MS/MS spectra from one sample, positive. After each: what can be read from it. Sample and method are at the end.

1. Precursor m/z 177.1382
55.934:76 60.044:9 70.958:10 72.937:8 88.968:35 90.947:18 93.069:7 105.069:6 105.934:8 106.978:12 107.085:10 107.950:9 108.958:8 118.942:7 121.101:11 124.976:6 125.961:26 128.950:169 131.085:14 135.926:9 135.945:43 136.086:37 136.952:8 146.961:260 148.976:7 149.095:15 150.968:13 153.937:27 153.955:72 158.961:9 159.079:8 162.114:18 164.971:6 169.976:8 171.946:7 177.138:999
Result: No confident match or formula. Observed at 4.0 min.

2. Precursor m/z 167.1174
56.965:9 67.054:15[C5H7+] 69.070:11[C5H9+ (loss of C4H6N2O)] 79.054:15[C6H7+ (loss of C3H8N2O)] 81.069:21[C6H9+ (loss of C3H6N2O)] 83.049:7[C5H7O+ (loss of C4H8N2)] 84.044:59[C4H6NO+ (loss of C5H9N)] 84.959:38 93.069:37[C7H9+ (loss of C2H6N2O)] 95.048:8[C6H7O+ (loss of C3H8N2)] 95.085:14[C7H11+ (loss of C2H4N2O)] 97.064:13[C6H9O+ (loss of C3H6N2)] 102.948:7 102.969:7 107.060:9[C6H7N2+ (loss of C3H8O)] 107.085:50[C8H11+ (loss of CH4N2O)] 109.064:21[C7H9O+ (loss of C2H6N2)] 109.101:17[C8H13+ (loss of CH2N2O)] 111.080:10[C7H11O+ (loss of C2H4N2)] 121.064:19[C8H9O+ (loss of CH6N2)] 121.101:58 123.080:9[C8H11O+ (loss of CH4N2)] 123.116:14 125.060:12 125.070:12[C6H9N2O+ (loss of C3H6)] 125.096:13[C8H13O+ (loss of CH2N2)] 126.091:107[C7H12NO+ (loss of C2H3N)] 139.074:14 139.111:9 143.965:13 149.022:8 149.059:18 149.096:28 150.054:8 150.127:12 167.117:999[C9H15N2O+ precursor]
Result: Composition C9H15N2O+; not identified further. Observed at 4.5 min.

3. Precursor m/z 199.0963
55.018:27 71.049:62 74.096:21 79.054:39[C6H7+] 81.070:23[C6H9+] 83.049:37 83.085:35 93.070:145 95.049:999[C6H7O+] 97.065:149 99.044:349 107.049:23[C7H7O+ (loss of C3H8O3)] 107.085:87[C8H11+ (loss of C2H4O4)] 109.064:23[C7H9O+ (loss of C3H6O3)] 111.080:182[C7H11O+ (loss of C3H4O3)] 117.070:46[C9H9+ (loss of CH6O4)] 121.064:103[C8H9O+ (loss of C2H6O3)] 135.080:432[C9H11O+ (loss of CH2O2 + H2O)] 139.075:203[C8H11O2+ (loss of C2H4O2)] 153.091:201[C9H13O2+ (loss of CH2O2)] 163.075:405[C10H11O2+ (loss of 2 H2O)] 181.085:913[C10H13O3+ (loss of H2O)] 199.099:29
Result: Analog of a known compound (CC=CC(CC(=O)O)CC(=O)O); mass difference +26.0157, +C2H2. (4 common, 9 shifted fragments) That gives C10H14O4 ([M+H]+). The scaffold is a hypothesis. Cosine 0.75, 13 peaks. Observed at 4.7 min.

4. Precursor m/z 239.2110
109.101:24 165.138:608[C10H17N2+ (loss of C4H10O)] 207.148:82 221.200:999[C14H25N2+ (loss of H2O)] 239.210:399[C14H27N2O+ precursor]
Result: C14H27N2O+; most likely C14H26N2O as [M+H]+. No structure assigned. Observed at 5.5 min.

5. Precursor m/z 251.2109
59.050:39 81.070:37 93.070:32 95.085:32 100.112:22 107.085:26 109.064:28 109.101:38 113.963:28 121.101:31 123.080:29 123.116:25 138.091:28 149.096:20 152.106:55[C9H14NO+ (loss of C6H13N)] 166.122:44[C10H16NO+ (loss of C5H11N)] 177.113:25 178.122:22 179.179:22 191.105:23 191.130:21 192.138:20 204.174:170[C14H22N+ (loss of CH5NO)] 205.155:25 206.189:126[C14H24N+ (loss of CH3NO)] 208.169:141[C13H22NO+ (loss of C2H5N)] 222.184:629[C14H24NO+ (loss of CH3N)] 233.164:128 234.184:999[C15H24NO+ (loss of NH3)] 236.886:37 245.890:51 251.210:864[C15H27N2O+ precursor]
Result: Composition C15H27N2O+; not identified further. Observed at 5.5 min.

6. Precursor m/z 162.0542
91.054:35[C7H7+ (loss of C2HNO2)] 116.049:45[C8H6N+ (loss of CH2O2)] 116.971:24 117.979:24 118.064:999[C8H8N+ (loss of CO2)] 134.059:48[C8H8NO+ (loss of CO)] 144.044:133[C9H6NO+ (loss of H2O)] 162.054:544[C9H8NO2+ precursor]
Result: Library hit: Indole-3-carboxylic acid; C9H7NO2; [M+H]+; O=C(O)c1c[nH]c2ccccc12. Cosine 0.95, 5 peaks. Observed at 6.0 min.

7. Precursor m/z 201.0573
57.070:13 67.054:12 81.070:15 83.049:12 93.070:12[C7H9+] 95.085:16 119.085:17 123.043:51[C7H7O2+ (loss of C2H6OS)] 123.080:31[C8H11O+ (loss of CH2O2S)] 138.067:267[C8H10O2+•] 141.091:14 145.101:13 147.080:14 151.075:25 154.062:13 155.974:33 159.116:13 168.023:15 169.031:82[C8H9O2S+ (loss of CH4O)] 171.010:32 173.095:12 173.984:15 177.955:36 184.054:593[C9H12O2S+•] 184.168:25 186.034:375[C8H10O3S+•] 201.057:999[C9H13O3S+ precursor]
Result: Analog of Methiocarb-sulfoxide phenol (Cc1cc(O)cc(C)c1S(C)=O); mass difference +15.9949, +O. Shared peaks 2, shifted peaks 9. Formula C9H12O3S, [M+H]+. Likely change: an extra oxygen (hydroxylated or oxidized form). The scaffold is a hypothesis. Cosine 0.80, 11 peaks. Observed at 6.1 min.

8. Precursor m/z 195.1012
59.049:19 69.033:22[C4H5O+] 79.054:16[C6H7+] 81.069:22[C6H9+] 83.049:16 93.069:37[C7H9+] 107.085:95[C8H11+ (loss of C3H4O3)] 109.064:62[C7H9O+ (loss of C4H6O2)] 109.100:27 111.043:61[C6H7O2+ (loss of C5H8O)] 121.100:156[C9H13+ (loss of C2H2O3)] 123.116:34 131.085:41[C10H11+ (loss of CH2O2 + H2O)] 135.079:236[C9H11O+ (loss of C2H4O2)] 137.059:31 139.111:19 149.095:265[C10H13O+ (loss of CH2O2)] 151.111:105 153.090:47[C9H13O2+ (loss of C2H2O)] 159.079:13[C11H11O+ (loss of 2 H2O)] 177.090:579[C11H13O2+ (loss of H2O)] 195.100:999[C11H15O3+ precursor]
Result: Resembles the [M+H]+ spectrum of Terrecyclic Acid (C=C1C(=O)CC2C3CCC(C(=O)O)C12CC3(C)C, m/z 249.1485); the precursor differs by -C4H6. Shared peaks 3, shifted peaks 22. That gives C11H14O3 ([M+H]+). Treat the relationship as a lead only. Observed at 6.1 min.

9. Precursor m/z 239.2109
55.054:25 69.070:22 81.070:36 89.059:24 93.070:26 95.049:29 95.085:47[C7H11+] 99.043:27 105.069:29 107.085:48[C8H11+] 109.064:29 109.101:51[C8H13+] 119.085:41[C9H11+] 121.101:29 123.080:57[C8H11O+] 133.101:44 135.080:22 137.059:22 137.096:43[C9H13O+] 151.111:35 151.122:184[C9H15N2+ (loss of C5H12O)] 161.095:44 165.054:53 165.090:33 165.138:22 175.112:33 177.127:43 179.106:152 193.121:35 193.158:25 203.105:39 207.101:37 221.116:72 221.151:48 221.200:999[C14H25N2+ (loss of H2O)] 239.211:910[C14H27N2O+ precursor]
Result: C14H27N2O+; most likely C14H26N2O as [M+H]+. No structure assigned. Observed at 6.3 min.

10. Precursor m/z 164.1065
93.069:23 105.069:31 121.100:999[C9H13+ (loss of HNCO)] 136.075:21 147.080:88[C10H11O+ (loss of NH3)] 164.106:232[C10H14NO+ precursor]
Result: Composition C10H14NO+; not identified further. Observed at 6.4 min.

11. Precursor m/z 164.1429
93.057:17 93.069:12 94.064:12 105.069:18 121.101:616[C9H13+ (loss of C2H5N)] 136.075:16 147.080:47 164.142:999[C11H18N+ precursor]
Result: Composition C11H18N+; not identified further. Observed at 6.4 min.

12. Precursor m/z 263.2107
79.054:30[C6H7+] 81.069:29[C6H9+] 93.069:32[C7H9+] 95.085:42[C7H11+] 99.043:38 105.069:27[C8H9+] 107.085:141[C8H11+] 109.064:83[C7H9O+] 109.100:42[C8H13+] 119.085:42[C9H11+] 121.101:81[C9H13+] 123.080:113[C8H11O+] 125.096:49[C8H13O+] 133.100:27[C10H13+] 134.059:117[C8H8NO+] 145.100:37[C11H13+] 147.116:27[C11H15+] 148.075:62[C9H10NO+] 149.095:47[C10H13O+] 167.105:28 175.110:26[C12H15O+ (loss of C4H12N2)] 176.106:55[C11H14NO+ (loss of C5H13N)] 176.142:56[C12H18N+ (loss of C4H9NO)] 190.121:124[C12H16NO+ (loss of C4H11N)] 192.137:27[C12H18NO+ (loss of C4H9N)] 204.137:273[C13H18NO+ (loss of C3H9N)] 205.080:60 208.882:38 221.115:28 226.892:96 234.184:55[C15H24NO+ (loss of CH3N)] 235.215:54[C15H27N2+ (loss of CO)] 245.113:43 245.153:25 246.184:418[C16H24NO+ (loss of NH3)] 263.210:999[C16H27N2O+ precursor]
Result: Composition C16H27N2O+; not identified further. Observed at 6.7 min.

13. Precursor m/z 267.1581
69.033:251 69.070:171[C5H9+] 81.069:262[C6H9+] 83.085:180[C6H11+] 87.044:388 93.070:184[C7H9+] 95.049:216[C6H7O+] 95.085:368[C7H11+] 97.064:170[C6H9O+] 105.069:195[C8H9+] 107.085:268[C8H11+] 109.064:233[C7H9O+] 109.101:302[C8H13+] 111.080:161[C7H11O+] 119.085:229[C9H11+] 121.101:407[C9H13+] 123.080:215[C8H11O+] 125.059:289[C7H9O2+] 133.101:154[C10H13+] 135.116:220[C10H15+] 147.080:163[C10H11O+] 147.116:278[C11H15+] 149.096:162[C10H13O+] 151.075:411[C9H11O2+] 161.132:150[C12H17+] 163.111:314[C11H15O+] 165.089:156[C10H13O2+] 189.127:245[C13H17O+ (loss of C2H6O3)] 193.085:362[C11H13O3+ (loss of C4H10O)] 203.143:333[C14H19O+ (loss of CH2O2 + H2O)] 207.135:176 213.127:210 221.200:207 231.137:349[C15H19O2+ (loss of 2 H2O)] 249.146:421[C15H21O3+ (loss of H2O)] 267.158:999[C15H23O4+ precursor]
Result: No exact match. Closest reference: Walleminone, C=C1CC(O)C(O)C(C)C(=O)CC2C1CC2(C)C ([M+H]+ 253.1798), shifted by +13.9793 (+O -H2). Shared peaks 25, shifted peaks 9. That gives C15H22O4 ([M+H]+). The link is tentative. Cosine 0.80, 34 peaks. Observed at 6.8 min.

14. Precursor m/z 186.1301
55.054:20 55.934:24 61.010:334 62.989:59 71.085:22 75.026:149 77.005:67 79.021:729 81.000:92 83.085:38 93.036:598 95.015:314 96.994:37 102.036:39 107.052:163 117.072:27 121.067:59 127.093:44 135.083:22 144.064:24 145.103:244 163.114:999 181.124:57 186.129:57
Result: Not annotated. Observed at 6.9 min.

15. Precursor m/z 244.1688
67.054:16 69.069:33[C5H9+] 81.069:18 86.096:30[C5H12N+] 93.069:17 94.064:22 95.085:22 106.064:30[C7H8N+] 109.064:16 109.101:73[C8H13+] 118.064:45[C8H8N+] 123.116:16 132.080:67[C9H10N+] 133.100:24 134.095:19 144.080:24 146.096:19 158.095:34[C11H12N+ (loss of C5H10O)] 160.111:22 166.049:35 170.095:276[C12H12N+ (loss of C4H10O)] 183.103:64[C13H13N+•] 184.075:17 184.111:110[C13H14N+ (loss of C3H8O)] 186.127:19 198.127:38[C14H16N+ (loss of C2H6O)] 198.184:18 200.200:50 202.122:18 202.158:18 211.134:22 216.174:96[C15H22N+ (loss of CO)] 220.904:19 226.158:625[C16H20N+ (loss of H2O)] 233.898:18 244.168:999[C16H22NO+ precursor]
Result: C16H22NO+; most likely C16H21NO as [M+H]+. No structure assigned. Observed at 7.1 min.
Candidates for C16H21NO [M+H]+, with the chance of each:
- 3-anilino-1,7,7-trimethylbicyclo[2.2.1]heptan-2-one, CC12CCC(C(Nc3ccccc3)C1=O)C2(C)C 8%
- CC12CCC(C(c3ccccc3N)C1=O)C2(C)C (in silico) 3%
- none of these 89%

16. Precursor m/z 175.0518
55.018:44[C3H3O+] 55.054:22 63.000:321[C2H4Cl+] 79.054:182[C6H7+ (loss of C2H5ClO2)] 90.994:730[C3H4ClO+ (loss of C5H8O)] 91.054:77[C7H7+ (loss of CH5ClO2)] 93.069:634[C7H9+ (loss of CH3ClO2)] 97.064:111[C6H9O+ (loss of C2H3ClO)] 105.069:21 111.080:62[C7H11O+ (loss of CHClO)] 115.030:111[C6H8Cl+ (loss of C2H4O2)] 119.085:26 121.064:111[C8H9O+ (loss of H3ClO)] 129.046:33 133.041:41[C6H10ClO+ (loss of C2H2O)] 147.056:999[C7H12ClO+ (loss of CO)] 151.940:46 157.040:35 157.100:29 175.051:33[C8H12ClO2+ precursor]
Result: Composition C8H12ClO2+; not identified further. Observed at 7.3 min.

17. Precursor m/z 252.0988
67.054:59[C5H7+] 70.065:50 79.053:75[C6H7+] 81.069:82[C6H9+] 82.028:50 85.064:47[C5H9O+] 93.070:292[C7H9+] 95.049:63[C6H7O+] 95.085:77[C7H11+] 97.064:58[C6H9O+] 99.044:91[C5H7O2+] 107.085:53[C8H11+] 109.064:67[C7H9O+] 109.101:85[C8H13+] 114.025:48 121.064:190[C8H9O+] 123.116:51[C9H15+] 135.116:51[C10H15+] 136.075:55 139.075:146[C8H11O2+] 147.056:718[C7H12ClO+] 154.121:49 155.974:123 157.041:52[C8H10ClO+ (loss of C2H9NO3)] 175.051:999[C8H12ClO2+ (loss of C2H7NO2)] 178.084:47 192.099:90 193.061:100[C8H14ClO3+ (loss of C2H5NO)] 206.117:117 206.154:89 220.096:86 234.111:155 234.149:134 234.184:315 235.072:311[C10H16ClO4+ (loss of NH3)] 252.096:74[C10H19ClNO4+ precursor]
Result: C10H19ClNO4+; most likely C10H15ClO4 as [M+NH4]+. No structure assigned. Observed at 7.4 min.

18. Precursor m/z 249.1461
67.054:33[C5H7+] 69.033:40[C4H5O+] 81.069:82[C6H9+] 93.069:74[C7H9+] 95.085:76[C7H11+] 99.043:47[C5H7O2+] 105.069:42[C8H9+] 107.085:83[C8H11+] 109.064:47[C7H9O+] 109.101:94[C8H13+] 111.080:45[C7H11O+] 113.023:53[C5H5O3+] 119.085:105[C9H11+] 121.064:34[C8H9O+] 121.101:175[C9H13+] 123.080:49[C8H11O+] 133.101:62[C10H13+] 135.079:51[C9H11O+] 137.132:38[C10H17+] 143.085:37[C11H11+] 145.101:53[C11H13+] 147.080:55[C10H11O+] 159.116:138[C12H15+ (loss of CH7NaO3)] 161.095:51[C11H13O+ (loss of C2H9NaO2)] 161.132:34[C12H17+ (loss of CH5NaO3)] 163.111:42[C11H15O+ (loss of C2H7NaO2)] 171.116:48[C13H15+ (loss of H7NaO3)] 189.089:50 189.126:66[C13H17O+ (loss of H5NaO2)] 191.106:39 195.116:37 203.142:43 213.127:83 231.101:51 231.136:134[C13H20NaO2+ (loss of H2O)] 249.145:999[C13H22NaO3+ precursor]
Result: Composition C13H22NaO3+; not identified further. This ion alone may not settle the call. Observed at 7.5 min.

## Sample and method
Source given for the study: environmental samples
Sample: extract: PPL solid-phase extraction; material: algae extract; method: laboratory 16
Study: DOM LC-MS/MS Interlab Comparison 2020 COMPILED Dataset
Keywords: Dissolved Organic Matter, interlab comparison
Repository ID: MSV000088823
